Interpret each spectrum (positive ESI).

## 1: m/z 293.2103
++++ >50%: 275.2001 [C18H27O2+ loss of H2O] | +++ 15-50%: 107.0855 [C8H11+], 168.1020, 247.2054 [C17H27O+ loss of CH2O2], 293.2084 [C18H29O3+ (precursor)] | ++ 4-15%: 81.0700 [C6H9+], 95.0855 [C7H11+], 109.1012 [C8H13+], 121.1012 [C9H13+], 133.1012 [C10H13+], 135.1167 [C10H15+], 151.1116 [C10H15O+], 163.1119 [C11H15O+], 276.2028
Annotation: Ion formula C18H29O3+; adduct and structure open. RT = 196 s

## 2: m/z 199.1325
++++ >50%: 111.0441 [C6H7O2+ loss of C5H12O] | +++ 15-50%: 74.0967, 107.0856 [C8H11+ loss of C3H8O3], 125.0597 [C7H9O2+ loss of C4H10O], 128.9509, 135.1168 [C10H15+ loss of CH2O2 + H2O], 145.1013 [C11H13+ loss of 3 H2O], 158.1539, 163.1118 [C11H15O+ loss of 2 H2O], 181.1223 [C11H17O2+ loss of H2O] | ++ 4-15%: 57.0703 [C4H9+], 93.0698 [C7H9+], 95.0856 [C7H11+], 135.0805 [C9H11O+ loss of C2H8O2]
Annotation: Ion formula C11H19O3+; adduct and structure open. RT = 197 s

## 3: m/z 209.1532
++++ >50%: 149.0961 [C10H13O+ loss of C3H8O], 163.1117 [C11H15O+ loss of C2H6O] | +++ 15-50%: 95.0855 [C7H11+] | ++ 4-15%: 81.0700 [C6H9+], 93.0698 [C7H9+], 101.0233, 107.0855 [C8H11+], 121.1011 [C9H13+ loss of C4H8O2], 131.0855 [C10H11+ loss of C3H10O2], 133.1011 [C10H13+ loss of C3H8O2], 135.0804 [C9H11O+ loss of C4H10O], 145.1011 [C11H13+ loss of C2H8O2], 150.0994, 164.1153
Annotation: Ion formula C13H21O2+; adduct and structure open. RT = 200 s

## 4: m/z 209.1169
++++ >50%: 133.1011 [C10H13+ loss of C2H4O3], 209.1171 [C12H17O3+ (precursor)] | +++ 15-50%: 84.9597, 149.0961 [C10H13O+ loss of C2H4O2], 163.1117 [C11H15O+ loss of CH2O2], 173.1324, 191.1430 | ++ 4-15%: 81.0700 [C6H9+], 93.0698 [C7H9+], 95.0854 [C7H11+], 105.0699 [C8H9+], 111.0804 [C7H11O+ loss of C5H6O2], 131.0855 [C10H11+ loss of C2H6O3], 149.1325
Annotation: Ion formula C12H17O3+; adduct and structure open. RT = 201 s

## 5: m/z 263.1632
++++ >50%: 207.1014 [C12H15O3+ loss of C4H8], 263.1635 [C16H23O3+ (precursor)] | +++ 15-50%: 109.0647 [C7H9O+], 121.1012 [C9H13+], 161.0961 [C11H13O+], 179.1065 [C11H15O2+ loss of C5H8O], 203.1430 [C14H19O+ loss of C2H4O2] | ++ 4-15%: 71.0494 [C4H7O+], 81.0699 [C6H9+], 87.0441 [C4H7O2+], 93.0699 [C7H9+], 107.0854 [C8H11+], 120.0808, 165.0910 [C10H13O2+ loss of C6H10O]
Annotation: The ion is best explained as C16H23O3+. RT = 202 s

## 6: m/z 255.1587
++++ >50%: 195.1379 [C12H19O2+ loss of C2H4O2] | +++ 15-50%: 109.1011 [C8H13+] | ++ 4-15%: 57.0703 [C4H9+], 95.0855 [C7H11+], 125.0960 [C8H13O+], 137.0960 [C9H13O+], 139.0753 [C8H11O2+], 149.1325 [C11H17+], 151.1481 [C11H19+], 167.1430 [C11H19O+ loss of C3H4O3], 196.1411, 255.1583 [C14H23O4+ (precursor)] | + <4%: 135.0804, 191.1429
Annotation: Ion formula C14H23O4+; adduct and structure open. RT = 202 s

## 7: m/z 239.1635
++++ >50%: 119.0855 [C9H11+], 175.1480 [C13H19+ loss of CH2O2 + H2O], 203.1430 [C14H19O+ loss of 2 H2O], 221.1536 [C14H21O2+ loss of H2O] | +++ 15-50%: 69.0701 [C5H9+], 81.0700 [C6H9+], 89.0596, 95.0854 [C7H11+], 109.0647 [C7H9O+], 133.0857, 137.0960 [C9H13O+], 161.1324 [C12H17+ loss of C2H6O3], 179.1429 [C12H19O+ loss of C2H4O2], 185.1324 [C14H17+ loss of 3 H2O]
Annotation: Ion formula C14H23O3+; adduct and structure open. RT = 203 s

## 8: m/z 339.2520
++++ >50%: 181.1586 [C12H21O+], 321.2418 [C20H33O3+ loss of H2O] | +++ 15-50%: 81.0700 [C6H9+], 95.0855 [C7H11+], 107.0855 [C8H11+], 109.1010 [C8H13+], 121.0104, 121.1011 [C9H13+], 127.0753 [C7H11O2+], 153.0912 [C9H13O2+] | ++ 4-15%: 69.0337 [C4H5O+], 69.0702 [C5H9+], 223.1691 [C14H23O2+], 303.2313 [C20H31O2+ loss of 2 H2O]
Annotation: Ion formula C20H35O4+; adduct and structure open. RT = 203 s

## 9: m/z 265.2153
++++ >50%: 69.0702 [C5H9+], 81.0700 [C6H9+], 93.0699 [C7H9+], 95.0855 [C7H11+], 107.0855 [C8H11+], 121.1011 [C9H13+], 135.1168 [C10H15+], 139.0390, 221.1536 [C14H21O2+ loss of C3H8], 265.2160 [C17H29O2+ (precursor)] | +++ 15-50%: 67.0546 [C5H7+], 83.0856 [C6H11+], 109.1011 [C8H13+], 219.2111 [C16H27+ loss of CH2O2]
Annotation: Ion formula C17H29O2+; adduct and structure open. RT = 203 s

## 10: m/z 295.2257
++++ >50%: 81.0700 [C6H9+], 95.0855 [C7H11+], 277.2156 [C18H29O2+ loss of H2O] | +++ 15-50%: 67.0545 [C5H7+], 69.0702 [C5H9+], 71.0494 [C4H7O+], 79.0544 [C6H7+], 93.0698 [C7H9+], 107.0854 [C8H11+], 121.1011 [C9H13+], 123.0804 [C8H11O+], 133.1012 [C10H13+], 135.1168 [C10H15+], 259.2050 [C18H27O+ loss of 2 H2O]
Annotation: Ion formula C18H31O3+; adduct and structure open. RT = 204 s

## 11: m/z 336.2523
++++ >50%: 276.2317 [C18H30NO+ loss of C2H4O2], 336.2530 [C20H34NO3+ (precursor)] | +++ 15-50%: 67.0545 [C5H7+], 81.0700 [C6H9+], 93.0698 [C7H9+] | ++ 4-15%: 79.0543 [C6H7+], 91.0541 [C7H7+], 95.0854 [C7H11+], 107.0854 [C8H11+], 109.1011 [C8H13+], 114.0913 [C6H12NO+], 119.0850 [C9H11+], 133.1010 [C10H13+], 277.2350
Annotation: Ion formula C20H34NO3+; adduct and structure open. May be an in-source fragment. RT = 206 s

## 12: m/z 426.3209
++++ >50%: 355.2631 [C24H35O2+ loss of H9NO3] | +++ 15-50%: 373.2736 [C24H37O3+ loss of 2 H2O + NH3] | ++ 4-15%: 159.1167 [C12H15+], 199.1481 [C15H19+], 213.1637 [C16H21+], 245.1533, 319.2415, 337.2520 [C24H33O+ loss of H11NO4], 356.2664 | + <4%: 107.0855 [C8H11+], 119.0855 [C9H11+], 145.1012 [C11H13+], 147.1167 [C11H15+], 227.1433 [C16H19O+]
Annotation: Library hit: cholic acid; C24H40O5; [M+NH4]+; CC(CCC(=O)O)C1CCC2C3C(O)CC4CC(O)CCC4(C)C3CC(O)C12C. RT = 206 s

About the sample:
Source given for the study: environmental samples
MS platform: Q Exactive
Preparation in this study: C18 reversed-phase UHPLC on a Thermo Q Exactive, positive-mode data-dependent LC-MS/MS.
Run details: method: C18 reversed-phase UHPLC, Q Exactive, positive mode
Project: EMP 500 Metabolomics
MassIVE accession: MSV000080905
